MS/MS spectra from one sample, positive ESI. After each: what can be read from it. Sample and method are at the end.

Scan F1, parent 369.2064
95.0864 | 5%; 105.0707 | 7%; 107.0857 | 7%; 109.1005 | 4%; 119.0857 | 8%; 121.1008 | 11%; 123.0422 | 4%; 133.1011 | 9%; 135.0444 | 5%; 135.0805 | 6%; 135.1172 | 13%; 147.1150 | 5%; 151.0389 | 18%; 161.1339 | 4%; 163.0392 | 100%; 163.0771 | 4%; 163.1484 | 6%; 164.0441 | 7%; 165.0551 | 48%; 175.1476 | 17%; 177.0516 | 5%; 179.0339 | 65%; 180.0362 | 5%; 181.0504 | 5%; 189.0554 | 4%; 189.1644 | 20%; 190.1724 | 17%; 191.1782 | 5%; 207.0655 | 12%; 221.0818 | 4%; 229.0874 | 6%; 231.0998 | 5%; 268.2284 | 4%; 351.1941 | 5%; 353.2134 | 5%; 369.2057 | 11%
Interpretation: The ion is C23H29O4+. (p = 1.00). Elutes at 4.7 min.
Peak assignments: 95.0864 C7H11+; 105.0707 C8H9+; 107.0857 C8H11+; 119.0857 C9H11+; 121.1008 C9H13+; 133.1011 C10H13+; 135.0444 C8H7O2+; 135.0805 C9H11O+; 135.1172 C10H15+; 151.0389 C8H7O3+; 163.0392 C9H7O3+; 163.1484 C12H19+; 165.0551 C9H9O3+; 175.1476 C13H19+; 179.0339 C9H7O4+; 181.0504 C9H9O4+; 189.1644 C14H21+; 207.0655 C11H11O4+; 221.0818 C12H13O4+; 231.0998 C14H15O3+; 351.1941 C23H27O3+; 369.2057 C23H29O4+ (precursor)

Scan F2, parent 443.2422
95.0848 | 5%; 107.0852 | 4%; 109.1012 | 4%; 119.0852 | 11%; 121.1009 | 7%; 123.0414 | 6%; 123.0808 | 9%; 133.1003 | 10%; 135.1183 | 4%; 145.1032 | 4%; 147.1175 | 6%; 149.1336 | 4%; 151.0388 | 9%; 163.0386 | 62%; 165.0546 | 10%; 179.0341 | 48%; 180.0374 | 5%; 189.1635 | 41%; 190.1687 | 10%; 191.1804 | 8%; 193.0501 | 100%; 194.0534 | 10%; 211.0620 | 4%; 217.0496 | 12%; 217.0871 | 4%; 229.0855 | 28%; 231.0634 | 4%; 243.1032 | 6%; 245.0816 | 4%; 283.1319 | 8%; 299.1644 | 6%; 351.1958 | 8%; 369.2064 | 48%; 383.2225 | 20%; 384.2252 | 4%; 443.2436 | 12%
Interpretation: The ion is C26H35O6+. (p = 0.99). Elutes at 4.8 min.
Peak assignments: 95.0848 C7H11+; 109.1012 C8H13+; 119.0852 C9H11+; 121.1009 C9H13+; 123.0808 C8H11O+; 133.1003 C10H13+; 147.1175 C11H15+; 151.0388 C8H7O3+; 163.0386 C9H7O3+; 165.0546 C9H9O3+; 179.0341 C9H7O4+; 189.1635 C14H21+; 191.1804 C14H23+; 193.0501 C10H9O4+; 217.0496 C12H9O4+; 229.0855 C14H13O3+; 231.0634 C13H11O4+; 245.0816 C14H13O4+; 283.1319 C18H19O3+; 299.1644 C19H23O3+; 351.1958 C23H27O3+; 369.2064 C23H29O4+; 383.2225 C24H31O4+; 443.2436 C26H35O6+ (precursor)

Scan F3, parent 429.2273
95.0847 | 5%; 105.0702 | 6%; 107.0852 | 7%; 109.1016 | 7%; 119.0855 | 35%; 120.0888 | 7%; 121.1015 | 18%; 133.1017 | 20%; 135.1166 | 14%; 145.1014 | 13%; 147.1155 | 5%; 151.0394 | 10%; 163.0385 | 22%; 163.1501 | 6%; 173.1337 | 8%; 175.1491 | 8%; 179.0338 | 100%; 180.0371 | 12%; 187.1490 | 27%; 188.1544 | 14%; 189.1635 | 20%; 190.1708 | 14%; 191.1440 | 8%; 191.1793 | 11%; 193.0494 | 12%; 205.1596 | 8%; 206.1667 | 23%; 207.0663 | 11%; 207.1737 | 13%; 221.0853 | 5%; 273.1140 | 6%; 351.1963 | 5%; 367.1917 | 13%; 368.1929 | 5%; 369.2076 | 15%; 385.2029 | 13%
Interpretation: [M+H]+ of C25H32O6; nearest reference O1c2c(c(O)cc3c2COC3=O)CC12C(C)CCC1C(C)(C)C(OC(C)=O)CCC12C, or a close isomer. Class: Organoheterocyclic compounds / Isocoumarans. Elutes at 4.8 min.
Peak assignments: 95.0847 C7H11+; 107.0852 C8H11+; 109.1016 C8H13+; 119.0855 C9H11+; 121.1015 C9H13+; 133.1017 C10H13+; 135.1166 C10H15+; 145.1014 C11H13+; 147.1155 C11H15+; 151.0394 C8H7O3+; 163.0385 C9H7O3+; 175.1491 C13H19+; 179.0338 C9H7O4+; 187.1490 C14H19+; 189.1635 C14H21+; 191.1793 C14H23+; 207.0663 C11H11O4+; 351.1963 C23H27O3+; 369.2076 C23H29O4+

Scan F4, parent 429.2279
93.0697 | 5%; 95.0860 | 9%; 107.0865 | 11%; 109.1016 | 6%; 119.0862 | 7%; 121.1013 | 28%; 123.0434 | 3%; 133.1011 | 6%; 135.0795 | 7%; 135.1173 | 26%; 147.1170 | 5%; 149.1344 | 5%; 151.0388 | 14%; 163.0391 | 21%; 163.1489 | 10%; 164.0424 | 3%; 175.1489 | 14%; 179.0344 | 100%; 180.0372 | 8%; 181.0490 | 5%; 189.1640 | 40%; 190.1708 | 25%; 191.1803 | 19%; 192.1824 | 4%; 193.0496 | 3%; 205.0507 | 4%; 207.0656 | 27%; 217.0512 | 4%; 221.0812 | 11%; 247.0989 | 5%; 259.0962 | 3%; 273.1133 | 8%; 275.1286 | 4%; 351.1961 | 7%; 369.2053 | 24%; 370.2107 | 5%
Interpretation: C25H32O6, [M+H]+: CC(=O)OC1CCC2(C)C(CCC(C)C23Cc2c(O)cc4c(c2O3)COC4=O)C1(C)C or an isomer (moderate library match). (Isocoumarans). Elutes at 4.9 min.
Peak assignments: 93.0697 C7H9+; 95.0860 C7H11+; 107.0865 C8H11+; 109.1016 C8H13+; 119.0862 C9H11+; 121.1013 C9H13+; 133.1011 C10H13+; 135.1173 C10H15+; 147.1170 C11H15+; 151.0388 C8H7O3+; 163.0391 C9H7O3+; 163.1489 C12H19+; 175.1489 C13H19+; 179.0344 C9H7O4+; 181.0490 C9H9O4+; 189.1640 C14H21+; 191.1803 C14H23+; 205.0507 C11H9O4+; 207.0656 C11H11O4+; 221.0812 C12H13O4+; 259.0962 C15H15O4+; 273.1133 C16H17O4+; 275.1286 C16H19O4+; 351.1961 C23H27O3+; 369.2053 C23H29O4+

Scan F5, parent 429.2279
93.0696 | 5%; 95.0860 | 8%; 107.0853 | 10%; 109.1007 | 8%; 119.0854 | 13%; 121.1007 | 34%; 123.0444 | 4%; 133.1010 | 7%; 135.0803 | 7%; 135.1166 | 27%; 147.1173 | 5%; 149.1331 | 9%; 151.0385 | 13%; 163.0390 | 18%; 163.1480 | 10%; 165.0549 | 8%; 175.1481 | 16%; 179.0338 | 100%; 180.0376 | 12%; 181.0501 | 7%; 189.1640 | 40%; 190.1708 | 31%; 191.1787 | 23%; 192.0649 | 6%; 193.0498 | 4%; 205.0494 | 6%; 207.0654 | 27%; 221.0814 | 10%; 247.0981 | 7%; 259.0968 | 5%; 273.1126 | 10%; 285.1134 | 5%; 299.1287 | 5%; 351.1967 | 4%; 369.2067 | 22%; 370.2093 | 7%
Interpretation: [M+H]+ of C25H32O6; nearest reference O(C(C)=O)C1CCC2(C)C(CCC(C)C23Cc2c(O)cc4c(c2O3)COC4=O)C1(C)C, or a close isomer. Elutes at 5.0 min.
Peak assignments: 93.0696 C7H9+; 95.0860 C7H11+; 107.0853 C8H11+; 109.1007 C8H13+; 119.0854 C9H11+; 121.1007 C9H13+; 133.1010 C10H13+; 135.1166 C10H15+; 147.1173 C11H15+; 149.1331 C11H17+; 151.0385 C8H7O3+; 163.0390 C9H7O3+; 163.1480 C12H19+; 165.0549 C9H9O3+; 175.1481 C13H19+; 179.0338 C9H7O4+; 181.0501 C9H9O4+; 189.1640 C14H21+; 191.1787 C14H23+; 205.0494 C11H9O4+; 207.0654 C11H11O4+; 221.0814 C12H13O4+; 259.0968 C15H15O4+; 273.1126 C16H17O4+; 285.1134 C17H17O4+; 299.1287 C18H19O4+; 351.1967 C23H27O3+; 369.2067 C23H29O4+

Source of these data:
Listed for the study as a whole: Acremonium antarcticum, Acremonium blochii, Acremonium furcatum, Acremonium persicinum
Acquired on: impact HD
Preparation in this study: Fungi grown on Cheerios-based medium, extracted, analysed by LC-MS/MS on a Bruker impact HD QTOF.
Method: LC-MS/MS, Bruker impact HD
Medium: Cheerios-based medium
Data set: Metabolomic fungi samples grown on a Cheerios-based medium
